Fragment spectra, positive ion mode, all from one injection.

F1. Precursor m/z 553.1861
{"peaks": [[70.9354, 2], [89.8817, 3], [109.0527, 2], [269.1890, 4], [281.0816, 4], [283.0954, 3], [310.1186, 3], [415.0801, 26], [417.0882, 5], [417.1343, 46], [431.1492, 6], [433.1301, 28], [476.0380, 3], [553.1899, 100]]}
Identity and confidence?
No annotation. It comes off at 6.1 min.

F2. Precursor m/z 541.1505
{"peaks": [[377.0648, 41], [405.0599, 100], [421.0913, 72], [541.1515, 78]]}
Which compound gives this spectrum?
Unknown. It comes off at 6.1 min.

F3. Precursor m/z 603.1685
{"peaks": [[355.1145, 11, "C18H20NaO6+"], [383.1096, 4, "C19H20NaO7+"], [517.1678, 27, "C24H30NaO11+ (loss of C3H2O3)"], [559.1783, 100, "C26H32NaO12+ (loss of CO2)"], [603.1680, 83, "precursor"]]}
Which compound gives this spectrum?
Likely formula C27H32O14 ([M+Na]+, ion C27H32NaO14+). It comes off at 6.1 min.

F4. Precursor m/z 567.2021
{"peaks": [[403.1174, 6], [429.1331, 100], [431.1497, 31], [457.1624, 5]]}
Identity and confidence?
Not annotated. It comes off at 6.1 min.

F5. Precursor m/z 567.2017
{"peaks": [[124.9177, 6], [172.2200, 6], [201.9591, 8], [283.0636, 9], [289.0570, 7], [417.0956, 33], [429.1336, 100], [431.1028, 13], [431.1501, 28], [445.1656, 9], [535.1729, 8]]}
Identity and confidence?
No confident match or formula. It comes off at 6.2 min.

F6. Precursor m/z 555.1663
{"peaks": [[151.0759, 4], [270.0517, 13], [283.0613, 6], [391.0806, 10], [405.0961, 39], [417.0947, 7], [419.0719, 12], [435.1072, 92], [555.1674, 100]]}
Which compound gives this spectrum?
Unassigned. It comes off at 6.2 min.

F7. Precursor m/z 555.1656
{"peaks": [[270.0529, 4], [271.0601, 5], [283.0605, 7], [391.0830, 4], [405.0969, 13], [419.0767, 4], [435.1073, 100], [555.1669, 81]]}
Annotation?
Not annotated. It comes off at 6.2 min.

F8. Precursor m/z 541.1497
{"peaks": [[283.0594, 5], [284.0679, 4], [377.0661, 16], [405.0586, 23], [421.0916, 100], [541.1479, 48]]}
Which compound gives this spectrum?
Unknown. It comes off at 6.2 min.

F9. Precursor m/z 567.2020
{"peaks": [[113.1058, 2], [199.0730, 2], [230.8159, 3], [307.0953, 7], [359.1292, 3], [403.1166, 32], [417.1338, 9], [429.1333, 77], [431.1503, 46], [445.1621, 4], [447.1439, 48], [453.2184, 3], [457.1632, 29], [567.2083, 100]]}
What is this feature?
No confident match or formula. It comes off at 6.3 min.

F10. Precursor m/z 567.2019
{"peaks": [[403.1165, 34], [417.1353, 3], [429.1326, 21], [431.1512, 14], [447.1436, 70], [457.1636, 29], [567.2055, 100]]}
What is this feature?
Unknown. It comes off at 6.4 min.

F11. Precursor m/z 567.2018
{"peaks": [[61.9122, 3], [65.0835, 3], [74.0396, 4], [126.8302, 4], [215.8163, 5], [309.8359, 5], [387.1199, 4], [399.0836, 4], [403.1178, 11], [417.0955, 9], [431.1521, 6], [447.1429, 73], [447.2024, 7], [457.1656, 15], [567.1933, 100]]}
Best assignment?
No confident match or formula. It comes off at 6.4 min.

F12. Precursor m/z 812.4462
{"peaks": [[82.9190, 6], [90.9114, 6], [95.0860, 14, "C7H11+"], [109.1011, 16, "C8H13+"], [135.1164, 8, "C10H15+"], [141.0183, 19, "C6H5O4+"], [149.1322, 11, "C11H17+"], [159.0296, 12, "C6H7O5+"], [175.1479, 8, "C13H19+"], [177.1655, 7], [189.1640, 14, "C14H21+"], [191.1788, 45, "C14H23+"], [201.1630, 19, "C15H21+"], [203.1795, 42, "C15H23+"], [205.1949, 48, "C15H25+"], [217.1949, 11, "C16H25+"], [235.1689, 12, "C15H23O2+"], [240.7930, 9], [247.1692, 34, "C16H23O2+"], [249.1850, 10, "C16H25O2+"], [261.1844, 18, "C17H25O2+"], [289.2173, 7, "C19H29O2+"], [315.2321, 7, "C21H31O2+"], [393.3511, 20, "C29H45+"], [439.3570, 100, "C30H47O2+"], [445.7907, 7], [554.6097, 8], [746.2659, 7]]}
What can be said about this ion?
Likely formula C41H62O15 ([M+NH4]+, ion C41H66NO15+). Class: Prenol lipids. It comes off at 6.4 min.
Structure candidates for C41H62O15 [M+NH4]+, most likely first: Betavulgaroside IV, CC1(C)CCC2(C(=O)O)CCC3(C)C(=CCC4C5(C)CCC(OC6OC(C(=O)O)C(O)C(OC(OCC(=O)O)C(O)C(=O)O)C6O)C(C)(C)C5CCC43C)C2C1, p=0.43 | CC1C(OC2OC(C(=O)O)C(O)C(O)C2OC2OC(C(=O)O)C(O)C(O)C2O)CCC2(C)C1CCC1(C)C2CC=C2C3CC(C)(C(=O)O)CCC3(C)CCC21C, p=0.07 | none of these, p=0.50

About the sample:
Species: Arisaema triphyllum
Mass spectrometer: Orbitrap Fusion
Run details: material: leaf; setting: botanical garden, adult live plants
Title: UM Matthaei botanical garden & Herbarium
Tags: Plant peptides
Accession: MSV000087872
